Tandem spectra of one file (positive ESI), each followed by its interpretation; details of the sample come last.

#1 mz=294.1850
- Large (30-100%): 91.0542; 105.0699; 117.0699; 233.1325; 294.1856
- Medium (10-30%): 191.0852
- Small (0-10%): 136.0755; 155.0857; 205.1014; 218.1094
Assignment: Ion formula C20H24NO+; adduct and structure open. Class: Dibenzocycloheptenes. Estimated probability 1.00. RT 7.2 min.
Annotated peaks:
  91.0542 C7H7+
  105.0699 C8H9+
  117.0699 C9H9+
  136.0755 C8H10NO+
  155.0857 C12H11+
  191.0852 C15H11+
  205.1014 C16H13+ (loss of C4H11NO)
  233.1325 C18H17+ (loss of C2H7NO)
  294.1856 C20H24NO+ precursor

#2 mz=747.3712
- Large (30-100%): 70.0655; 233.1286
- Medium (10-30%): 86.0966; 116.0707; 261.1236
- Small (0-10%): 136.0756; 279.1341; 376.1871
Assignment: Ion formula C39H51N6O9+; adduct and structure open. Class: Polypeptides. Estimated probability 0.98. RT 7.3 min.
Annotated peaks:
  70.0655 C4H8N+
  86.0966 C5H12N+
  116.0707 C5H10NO2+
  136.0756 C8H10NO+
  233.1286 C13H17N2O2+
  261.1236 C14H17N2O3+
  376.1871 C19H26N3O5+

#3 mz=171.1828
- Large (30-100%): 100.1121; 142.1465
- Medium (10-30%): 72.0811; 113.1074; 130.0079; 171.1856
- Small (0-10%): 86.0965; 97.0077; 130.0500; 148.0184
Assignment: C10H23N2+; most likely C10H22N2 as [M+H]+. No structure assigned. Estimated probability 0.90. RT 7.3 min.
Annotated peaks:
  72.0811 C4H10N+ (loss of C6H13N)
  86.0965 C5H12N+ (loss of C5H11N)
  100.1121 C6H14N+ (loss of C4H9N)
  113.1074 C6H13N2+ (loss of C4H10)
  171.1856 C10H23N2+ precursor

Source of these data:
Mass spectrometer: Q Exactive
Preparation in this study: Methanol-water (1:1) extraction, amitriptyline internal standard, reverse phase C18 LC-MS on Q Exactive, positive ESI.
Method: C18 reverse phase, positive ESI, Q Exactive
Treatment: IQ
Run type: medium control
Medium: diluted BHI
Extract: methanol-water (1:1)
Time: 6 h
Setting: anaerobic
Data set: Bacteroides thetaiotaomicron
Repository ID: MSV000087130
